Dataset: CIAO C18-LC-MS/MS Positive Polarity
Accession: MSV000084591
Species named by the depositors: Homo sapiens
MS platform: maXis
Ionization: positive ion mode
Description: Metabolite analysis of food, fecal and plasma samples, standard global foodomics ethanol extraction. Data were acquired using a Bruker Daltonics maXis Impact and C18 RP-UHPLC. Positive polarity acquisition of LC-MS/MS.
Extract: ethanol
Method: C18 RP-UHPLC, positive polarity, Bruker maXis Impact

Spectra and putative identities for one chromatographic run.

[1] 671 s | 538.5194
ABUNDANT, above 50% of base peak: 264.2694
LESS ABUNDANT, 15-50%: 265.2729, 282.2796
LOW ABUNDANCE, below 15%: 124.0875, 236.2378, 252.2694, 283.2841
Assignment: [M+H]+ of Cer 18:1;O2/16:0, C34H67NO3 (rule-based lipid annotation).
Peak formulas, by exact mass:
- 282.2796 C18H36NO+
- 264.2694 C18H34N+
- 252.2694 C17H34N+
- 236.2378 C16H30N+

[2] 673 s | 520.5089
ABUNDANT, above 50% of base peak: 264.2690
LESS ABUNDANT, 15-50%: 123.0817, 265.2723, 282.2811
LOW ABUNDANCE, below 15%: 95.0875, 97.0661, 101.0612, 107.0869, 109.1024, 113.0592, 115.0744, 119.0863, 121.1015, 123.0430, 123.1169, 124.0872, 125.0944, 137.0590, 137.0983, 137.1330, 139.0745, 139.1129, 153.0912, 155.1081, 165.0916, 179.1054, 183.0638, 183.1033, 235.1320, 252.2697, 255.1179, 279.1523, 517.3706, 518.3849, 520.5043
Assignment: ceramide; Cer 18:1;O2/16:0; C34H67NO3; [M+H-H2O]+.
Peak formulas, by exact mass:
- 282.2811 C18H36NO+
- 264.2690 C18H34N+
- 252.2697 C17H34N+
- 165.0916 C10H13O2+
- 155.1081 C9H15O2+
- 153.0912 C9H13O2+
- 139.1129 C9H15O+
- 139.0745 C8H11O2+
- 137.1330 C10H17+
- 137.0590 C8H9O2+
- 123.1169 C9H15+
- 121.1015 C9H13+
- 119.0863 C9H11+
- 115.0744 C6H11O2+
- 113.0592 C6H9O2+
- 109.1024 C8H13+
- 107.0869 C8H11+
- 101.0612 C5H9O2+
- 97.0661 C6H9O+

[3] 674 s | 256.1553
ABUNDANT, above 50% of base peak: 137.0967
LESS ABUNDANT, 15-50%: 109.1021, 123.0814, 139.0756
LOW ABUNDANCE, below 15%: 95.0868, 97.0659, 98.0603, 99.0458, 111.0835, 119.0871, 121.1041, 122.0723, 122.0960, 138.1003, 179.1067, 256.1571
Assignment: Composition C13H22NO4+; not identified further.
Peak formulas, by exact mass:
- 256.1571 precursor
- 179.1067 C11H15O2+ loss of C2H7NO2
- 139.0756 C8H11O2+
- 137.0967 C9H13O+
- 122.0960 C8H12N+
- 119.0871 C9H11+
- 109.1021 C8H13+
- 99.0458 C5H7O2+
- 98.0603 C5H8NO+
- 97.0659 C6H9O+
- 95.0868 C7H11+

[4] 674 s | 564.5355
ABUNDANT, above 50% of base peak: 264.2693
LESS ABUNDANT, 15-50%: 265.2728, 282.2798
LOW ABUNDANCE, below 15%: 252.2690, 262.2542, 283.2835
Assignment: Head-group and chain ions give ceramide: Cer 18:1;O2/18:1, C36H69NO3, [M+H]+.
Peak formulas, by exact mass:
- 282.2798 C18H36NO+
- 264.2693 C18H34N+
- 262.2542 C18H32N+
- 252.2690 C17H34N+

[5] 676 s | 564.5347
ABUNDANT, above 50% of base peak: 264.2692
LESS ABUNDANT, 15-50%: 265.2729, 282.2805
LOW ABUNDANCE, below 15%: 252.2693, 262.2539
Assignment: Fragments are those of a ceramide. Mass fits Cer 18:1;O2/18:1, C36H69NO3, as [M+H]+.
Peak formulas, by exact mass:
- 282.2805 C18H36NO+
- 264.2692 C18H34N+
- 262.2539 C18H32N+
- 252.2693 C17H34N+

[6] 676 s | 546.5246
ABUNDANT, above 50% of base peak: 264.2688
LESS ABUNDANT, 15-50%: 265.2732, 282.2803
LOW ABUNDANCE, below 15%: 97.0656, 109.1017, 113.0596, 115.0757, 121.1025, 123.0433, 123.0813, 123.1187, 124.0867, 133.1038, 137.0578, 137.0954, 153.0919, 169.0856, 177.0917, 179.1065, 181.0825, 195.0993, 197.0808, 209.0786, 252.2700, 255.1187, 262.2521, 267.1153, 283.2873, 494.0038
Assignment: ceramide; Cer 18:1;O2/18:1; C36H69NO3; [M+H-H2O]+.
Peak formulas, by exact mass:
- 282.2803 C18H36NO+
- 264.2688 C18H34N+
- 262.2521 C18H32N+
- 252.2700 C17H34N+
- 179.1065 C11H15O2+
- 177.0917 C11H13O2+
- 153.0919 C9H13O2+
- 137.0954 C9H13O+
- 123.1187 C9H15+
- 121.1025 C9H13+
- 115.0757 C6H11O2+
- 113.0596 C6H9O2+
- 109.1017 C8H13+
- 97.0656 C6H9O+

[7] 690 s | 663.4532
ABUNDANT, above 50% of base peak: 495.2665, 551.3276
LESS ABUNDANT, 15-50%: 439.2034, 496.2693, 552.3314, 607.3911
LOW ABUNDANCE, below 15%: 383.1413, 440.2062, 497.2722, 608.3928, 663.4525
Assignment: Neutral formula C42H63O4P ([M+H]+); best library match Tris(2,4-di-tert-butylphenyl)phosphate, SMILES CC(C)(C)c1ccc(OP(=O)(Oc2ccc(C(C)(C)C)cc2C(C)(C)C)Oc2ccc(C(C)(C)C)cc2C(C)(C)C)c(C(C)(C)C)c1.
Peak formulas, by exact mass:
- 663.4525 precursor
- 607.3911 C38H56O4P+ loss of C4H8
- 551.3276 C34H48O4P+
- 495.2665 C30H40O4P+
- 439.2034 C26H32O4P+
- 383.1413 C22H24O4P+

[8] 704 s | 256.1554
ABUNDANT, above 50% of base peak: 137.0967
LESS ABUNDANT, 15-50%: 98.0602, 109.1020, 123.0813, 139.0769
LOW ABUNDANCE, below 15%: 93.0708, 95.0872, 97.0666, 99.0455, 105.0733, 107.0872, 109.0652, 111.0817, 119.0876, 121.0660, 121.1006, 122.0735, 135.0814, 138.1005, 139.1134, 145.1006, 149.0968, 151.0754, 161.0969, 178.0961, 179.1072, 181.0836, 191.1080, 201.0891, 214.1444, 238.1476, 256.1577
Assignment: Composition C13H22NO4+; not identified further.
Peak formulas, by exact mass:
- 256.1577 precursor
- 214.1444 C11H20NO3+ loss of C2H2O
- 191.1080 C12H15O2+ loss of CH7NO2
- 179.1072 C11H15O2+ loss of C2H7NO2
- 161.0969 C11H13O+ loss of C2H9NO3
- 151.0754 C9H11O2+
- 149.0968 C10H13O+
- 145.1006 C11H13+
- 139.1134 C9H15O+
- 139.0769 C8H11O2+
- 137.0967 C9H13O+
- 135.0814 C9H11O+
- 121.1006 C9H13+
- 121.0660 C8H9O+
- 111.0817 C7H11O+
- 109.1020 C8H13+
- 109.0652 C7H9O+
- 107.0872 C8H11+
- 99.0455 C5H7O2+
- 98.0602 C5H8NO+
- 97.0666 C6H9O+
- 95.0872 C7H11+
- 93.0708 C7H9+

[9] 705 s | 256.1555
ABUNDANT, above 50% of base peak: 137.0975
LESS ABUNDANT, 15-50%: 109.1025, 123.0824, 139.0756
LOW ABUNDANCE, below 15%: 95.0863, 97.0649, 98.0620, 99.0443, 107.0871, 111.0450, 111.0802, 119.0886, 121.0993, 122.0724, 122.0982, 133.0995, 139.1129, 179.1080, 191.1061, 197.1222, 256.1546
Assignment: Composition C13H22NO4+; not identified further.
Peak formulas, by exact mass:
- 256.1546 precursor
- 191.1061 C12H15O2+ loss of CH7NO2
- 179.1080 C11H15O2+ loss of C2H7NO2
- 139.1129 C9H15O+
- 139.0756 C8H11O2+
- 137.0975 C9H13O+
- 122.0982 C8H12N+
- 111.0802 C7H11O+
- 111.0450 C6H7O2+
- 109.1025 C8H13+
- 107.0871 C8H11+
- 99.0443 C5H7O2+
- 97.0649 C6H9O+
- 95.0863 C7H11+

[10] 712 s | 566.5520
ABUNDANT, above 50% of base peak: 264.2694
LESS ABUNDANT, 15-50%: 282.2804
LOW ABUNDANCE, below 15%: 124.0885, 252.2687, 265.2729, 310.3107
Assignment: Lipid: Cer 18:1;O2/18:0 (C36H71NO3, [M+H]+).
Peak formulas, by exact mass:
- 310.3107 C20H40NO+
- 282.2804 C18H36NO+
- 264.2694 C18H34N+
- 252.2687 C17H34N+
